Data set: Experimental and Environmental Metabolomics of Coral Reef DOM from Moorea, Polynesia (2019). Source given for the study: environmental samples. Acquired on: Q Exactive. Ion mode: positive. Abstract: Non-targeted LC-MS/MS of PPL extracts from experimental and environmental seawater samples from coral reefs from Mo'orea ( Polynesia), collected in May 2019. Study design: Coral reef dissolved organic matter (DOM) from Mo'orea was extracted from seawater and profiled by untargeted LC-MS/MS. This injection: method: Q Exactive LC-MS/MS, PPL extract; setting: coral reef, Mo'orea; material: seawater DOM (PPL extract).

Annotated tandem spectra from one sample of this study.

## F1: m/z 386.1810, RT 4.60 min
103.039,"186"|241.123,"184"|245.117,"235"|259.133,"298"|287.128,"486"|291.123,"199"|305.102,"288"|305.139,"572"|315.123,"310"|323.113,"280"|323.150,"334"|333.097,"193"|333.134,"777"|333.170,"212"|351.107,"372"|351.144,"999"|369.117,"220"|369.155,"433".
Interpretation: Composition C18H28NO8+; not identified further. Confidence 1.00.
Assigned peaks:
103.039 = C4H7O3+
241.123 = C16H17O2+ (C2H11NO6 lost)
245.117 = C15H17O3+ (C3H11NO5 lost)
259.133 = C16H19O3+ (C2H9NO5 lost)
287.128 = C17H19O4+ (CH9NO4 lost)
291.123 = C16H19O5+ (C2H9NO3 lost)
305.102 = C16H17O6+ (C2H11NO2 lost)
305.139 = C17H21O5+ (CH7NO3 lost)
315.123 = C18H19O5+ (H9NO3 lost)
323.113 = C16H19O7+ (C2H9NO lost)
323.150 = C17H23O6+ (CH5NO2 lost)
333.134 = C18H21O6+ (2 H2O + NH3 lost)
351.144 = C18H23O7+ (H2O + NH3 lost)
369.155 = C18H25O8+ (NH3 lost)

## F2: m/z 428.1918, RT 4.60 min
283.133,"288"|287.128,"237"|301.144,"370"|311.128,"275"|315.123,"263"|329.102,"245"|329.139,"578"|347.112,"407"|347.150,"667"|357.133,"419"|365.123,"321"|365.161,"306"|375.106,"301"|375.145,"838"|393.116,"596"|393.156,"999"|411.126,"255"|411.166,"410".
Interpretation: Likely formula C20H26O9 ([M+NH4]+, ion C20H30NO9+). Confidence 0.99.
Assigned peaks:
283.133 = C18H19O3+ (C2H11NO6 lost)
287.128 = C17H19O4+ (C3H11NO5 lost)
301.144 = C18H21O4+ (C2H9NO5 lost)
311.128 = C19H19O4+ (CH11NO5 lost)
315.123 = C18H19O5+ (C2H11NO4 lost)
329.102 = C18H17O6+ (C2H13NO3 lost)
329.139 = C19H21O5+ (CH9NO4 lost)
347.112 = C18H19O7+ (C2H11NO2 lost)
347.150 = C19H23O6+ (CH7NO3 lost)
357.133 = C20H21O6+ (H9NO3 lost)
365.123 = C18H21O8+ (C2H9NO lost)
365.161 = C19H25O7+ (CH5NO2 lost)
375.145 = C20H23O7+ (2 H2O + NH3 lost)
393.156 = C20H25O8+ (H2O + NH3 lost)
411.166 = C20H27O9+ (NH3 lost)

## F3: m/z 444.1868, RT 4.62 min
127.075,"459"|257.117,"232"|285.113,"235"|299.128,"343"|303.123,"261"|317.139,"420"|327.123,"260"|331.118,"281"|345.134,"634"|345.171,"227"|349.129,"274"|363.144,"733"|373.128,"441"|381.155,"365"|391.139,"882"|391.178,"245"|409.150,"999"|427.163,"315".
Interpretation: Likely formula C20H26O10 ([M+NH4]+, ion C20H30NO10+). Confidence 0.96.
Assigned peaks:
127.075 = C7H11O2+
285.113 = C17H17O4+ (C3H13NO6 lost)
299.128 = C18H19O4+ (C2H11NO6 lost)
303.123 = C17H19O5+ (C3H11NO5 lost)
317.139 = C18H21O5+ (C2H9NO5 lost)
327.123 = C19H19O5+ (CH11NO5 lost)
331.118 = C18H19O6+ (C2H11NO4 lost)
345.134 = C19H21O6+ (CH9NO4 lost)
349.129 = C18H21O7+ (C2H9NO3 lost)
363.144 = C19H23O7+ (CH7NO3 lost)
373.128 = C20H21O7+ (H9NO3 lost)
381.155 = C19H25O8+ (CH5NO2 lost)
391.139 = C20H23O8+ (2 H2O + NH3 lost)
409.150 = C20H25O9+ (H2O + NH3 lost)

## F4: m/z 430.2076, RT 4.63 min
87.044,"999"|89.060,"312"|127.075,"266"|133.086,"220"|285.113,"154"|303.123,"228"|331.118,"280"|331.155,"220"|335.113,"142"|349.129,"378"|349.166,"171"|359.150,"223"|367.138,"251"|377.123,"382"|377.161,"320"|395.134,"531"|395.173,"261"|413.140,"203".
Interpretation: Likely formula C20H28O9 ([M+NH4]+, ion C20H32NO9+). Confidence 0.91.
Structure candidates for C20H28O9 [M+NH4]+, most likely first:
COC1C2OC(=O)C(C2(O)C(C)C)C2(O)C3OC3C3(CC(C(C)O)C(=O)O3)C12C (in silico), p=6%
COC1C(O)C2C(=C3C(O)C(O)C4(CC(C(C)O)C(=O)O4)C31C)C(=O)OC2(C)C, p=4%
other, p=90%
Assigned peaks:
87.044 = C4H7O2+
89.060 = C4H9O2+
127.075 = C7H11O2+
133.086 = C6H13O3+
285.113 = C17H17O4+ (C3H15NO5 lost)
303.123 = C17H19O5+ (C3H13NO4 lost)
331.118 = C18H19O6+ (C2H13NO3 lost)
331.155 = C19H23O5+ (CH9NO4 lost)
335.113 = C17H19O7+ (C3H13NO2 lost)
349.129 = C18H21O7+ (C2H11NO2 lost)
359.150 = C20H23O6+ (H9NO3 lost)
367.138 = C18H23O8+ (C2H9NO lost)

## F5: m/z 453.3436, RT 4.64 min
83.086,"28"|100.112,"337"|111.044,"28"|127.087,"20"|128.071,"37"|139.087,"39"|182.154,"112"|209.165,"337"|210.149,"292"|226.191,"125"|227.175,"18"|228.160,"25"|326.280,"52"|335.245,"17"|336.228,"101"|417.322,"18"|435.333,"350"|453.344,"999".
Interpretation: Composition C24H45N4O4+; not identified further. Likely class: Lactams. Confidence 1.00.
Assigned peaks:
83.086 = C6H11+
100.112 = C6H14N+
111.044 = C6H7O2+
127.087 = C6H11N2O+
128.071 = C6H10NO2+
139.087 = C7H11N2O+
182.154 = C11H20NO+
209.165 = C12H21N2O+
210.149 = C12H20NO2+
226.191 = C12H24N3O+
227.175 = C12H23N2O2+
228.160 = C12H22NO3+
326.280 = C18H36N3O2+ (C6H9NO2 lost)
335.245 = C18H31N4O2+ (C6H14O2 lost)
336.228 = C18H30N3O3+ (C6H15NO lost)
417.322 = C24H41N4O2+ (2 H2O lost)
435.333 = C24H43N4O3+ (H2O lost)
453.344 = C24H45N4O4+ precursor

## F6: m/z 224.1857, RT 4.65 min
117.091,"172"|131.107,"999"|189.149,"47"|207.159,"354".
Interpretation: Likely formula C10H22O4 ([M+NH4]+, ion C10H26NO4+). Likely class: Organooxygen compounds. Confidence 0.99.
Structure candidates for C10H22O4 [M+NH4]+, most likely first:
COCC(C)OCC(C)OCC(C)O, p=8%
3-[3-(3-methoxypropoxy)propoxy]propan-1-ol, COCCCOCCCOCCCO, p=7%
1-[1-(2-methoxypropoxy)propan-2-yloxy]propan-2-ol, COC(C)COCC(C)OCC(C)O, p=7%
1-[2-(2-methoxypropoxy)propoxy]propan-2-ol, COC(C)COC(C)COCC(C)O, p=3%
other, p=75%
Assigned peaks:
117.091 = C6H13O2+ (C4H13NO2 lost)
131.107 = C7H15O2+ (C3H11NO2 lost)
189.149 = C10H21O3+ (H2O + NH3 lost)
207.159 = C10H23O4+ (NH3 lost)

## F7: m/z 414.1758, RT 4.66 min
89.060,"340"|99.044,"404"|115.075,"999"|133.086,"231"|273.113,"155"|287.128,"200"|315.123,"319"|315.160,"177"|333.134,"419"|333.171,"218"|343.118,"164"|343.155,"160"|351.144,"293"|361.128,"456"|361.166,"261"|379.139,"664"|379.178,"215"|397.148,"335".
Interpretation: Likely formula C19H24O9 ([M+NH4]+, ion C19H28NO9+). Confidence 0.95.
Assigned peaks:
89.060 = C4H9O2+
99.044 = C5H7O2+
115.075 = C6H11O2+
133.086 = C6H13O3+
273.113 = C16H17O4+ (C3H11NO5 lost)
287.128 = C17H19O4+ (C2H9NO5 lost)
315.123 = C18H19O5+ (CH9NO4 lost)
333.134 = C18H21O6+ (CH7NO3 lost)
343.118 = C19H19O6+ (H9NO3 lost)
351.144 = C18H23O7+ (CH5NO2 lost)
361.128 = C19H21O7+ (2 H2O + NH3 lost)
379.139 = C19H23O8+ (H2O + NH3 lost)
397.148 = C19H25O9+ (NH3 lost)

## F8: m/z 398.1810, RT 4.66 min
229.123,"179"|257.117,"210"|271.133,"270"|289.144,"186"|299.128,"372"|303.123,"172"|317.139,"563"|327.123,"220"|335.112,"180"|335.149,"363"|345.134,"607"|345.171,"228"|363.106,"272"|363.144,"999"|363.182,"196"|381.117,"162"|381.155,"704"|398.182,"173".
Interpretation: Likely formula C19H24O8 ([M+NH4]+, ion C19H28NO8+). Confidence 0.98.
Assigned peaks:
229.123 = C15H17O2+ (C4H11NO6 lost)
257.117 = C16H17O3+ (C3H11NO5 lost)
271.133 = C17H19O3+ (C2H9NO5 lost)
289.144 = C17H21O4+ (C2H7NO4 lost)
299.128 = C18H19O4+ (CH9NO4 lost)
303.123 = C17H19O5+ (C2H9NO3 lost)
317.139 = C18H21O5+ (CH7NO3 lost)
327.123 = C19H19O5+ (H9NO3 lost)
335.112 = C17H19O7+ (C2H9NO lost)
335.149 = C18H23O6+ (CH5NO2 lost)
345.134 = C19H21O6+ (2 H2O + NH3 lost)
363.144 = C19H23O7+ (H2O + NH3 lost)
381.155 = C19H25O8+ (NH3 lost)
398.182 = C19H28NO8+ precursor

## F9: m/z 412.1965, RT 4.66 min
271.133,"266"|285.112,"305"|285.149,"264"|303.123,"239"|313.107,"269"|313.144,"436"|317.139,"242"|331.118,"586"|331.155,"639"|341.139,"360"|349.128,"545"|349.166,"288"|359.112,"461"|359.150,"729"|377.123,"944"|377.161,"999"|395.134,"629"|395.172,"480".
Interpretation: Likely formula C20H26O8 ([M+NH4]+, ion C20H30NO8+). Confidence 0.94.
Assigned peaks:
271.133 = C17H19O3+ (C3H11NO5 lost)
285.112 = C17H17O4+ (C3H13NO4 lost)
285.149 = C18H21O3+ (C2H9NO5 lost)
303.123 = C17H19O5+ (C3H11NO3 lost)
313.107 = C18H17O5+ (C2H13NO3 lost)
313.144 = C19H21O4+ (CH9NO4 lost)
317.139 = C18H21O5+ (C2H9NO3 lost)
331.118 = C18H19O6+ (C2H11NO2 lost)
331.155 = C19H23O5+ (CH7NO3 lost)
341.139 = C20H21O5+ (H9NO3 lost)
349.128 = C18H21O7+ (C2H9NO lost)
349.166 = C19H25O6+ (CH5NO2 lost)
359.150 = C20H23O6+ (2 H2O + NH3 lost)
377.161 = C20H25O7+ (H2O + NH3 lost)

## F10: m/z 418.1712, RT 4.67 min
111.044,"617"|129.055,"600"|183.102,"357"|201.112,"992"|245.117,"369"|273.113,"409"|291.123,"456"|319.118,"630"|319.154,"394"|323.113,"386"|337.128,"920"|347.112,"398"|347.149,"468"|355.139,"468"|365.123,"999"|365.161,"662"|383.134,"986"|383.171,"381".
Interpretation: Likely formula C18H24O10 ([M+NH4]+, ion C18H28NO10+). Confidence 0.94.
Assigned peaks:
111.044 = C6H7O2+
129.055 = C6H9O3+
183.102 = C10H15O3+
201.112 = C10H17O4+
245.117 = C15H17O3+ (C3H11NO7 lost)
273.113 = C16H17O4+ (C2H11NO6 lost)
291.123 = C16H19O5+ (C2H9NO5 lost)
319.118 = C17H19O6+ (CH9NO4 lost)
323.113 = C16H19O7+ (C2H9NO3 lost)
337.128 = C17H21O7+ (CH7NO3 lost)
347.112 = C18H19O7+ (H9NO3 lost)
355.139 = C17H23O8+ (CH5NO2 lost)
365.123 = C18H21O8+ (2 H2O + NH3 lost)
383.134 = C18H23O9+ (H2O + NH3 lost)

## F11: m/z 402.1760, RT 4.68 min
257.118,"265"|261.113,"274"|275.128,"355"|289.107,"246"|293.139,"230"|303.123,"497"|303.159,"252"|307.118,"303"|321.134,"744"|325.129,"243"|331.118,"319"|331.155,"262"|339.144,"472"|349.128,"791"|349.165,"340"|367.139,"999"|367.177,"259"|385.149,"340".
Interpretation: Likely formula C18H24O9 ([M+NH4]+, ion C18H28NO9+). Confidence 0.97.
Assigned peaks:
257.118 = C16H17O3+ (C2H11NO6 lost)
261.113 = C15H17O4+ (C3H11NO5 lost)
275.128 = C16H19O4+ (C2H9NO5 lost)
289.107 = C16H17O5+ (C2H11NO4 lost)
293.139 = C16H21O5+ (C2H7NO4 lost)
303.123 = C17H19O5+ (CH9NO4 lost)
307.118 = C16H19O6+ (C2H9NO3 lost)
321.134 = C17H21O6+ (CH7NO3 lost)
325.129 = C16H21O7+ (C2H7NO2 lost)
331.118 = C18H19O6+ (H9NO3 lost)
339.144 = C17H23O7+ (CH5NO2 lost)
349.128 = C18H21O7+ (2 H2O + NH3 lost)
367.139 = C18H23O8+ (H2O + NH3 lost)
385.149 = C18H25O9+ (NH3 lost)

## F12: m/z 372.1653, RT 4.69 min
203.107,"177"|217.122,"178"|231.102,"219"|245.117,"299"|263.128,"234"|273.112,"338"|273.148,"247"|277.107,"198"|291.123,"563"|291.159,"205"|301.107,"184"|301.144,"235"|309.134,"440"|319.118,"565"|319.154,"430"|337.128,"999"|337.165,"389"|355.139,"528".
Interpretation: Likely formula C17H22O8 ([M+NH4]+, ion C17H26NO8+). Confidence 0.97.
Assigned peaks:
203.107 = C13H15O2+ (C4H11NO6 lost)
217.122 = C14H17O2+ (C3H9NO6 lost)
231.102 = C14H15O3+ (C3H11NO5 lost)
245.117 = C15H17O3+ (C2H9NO5 lost)
263.128 = C15H19O4+ (C2H7NO4 lost)
273.112 = C16H17O4+ (CH9NO4 lost)
277.107 = C15H17O5+ (C2H9NO3 lost)
291.123 = C16H19O5+ (CH7NO3 lost)
301.107 = C17H17O5+ (H9NO3 lost)
309.134 = C16H21O6+ (CH5NO2 lost)
319.118 = C17H19O6+ (2 H2O + NH3 lost)
337.128 = C17H21O7+ (H2O + NH3 lost)
355.139 = C17H23O8+ (NH3 lost)
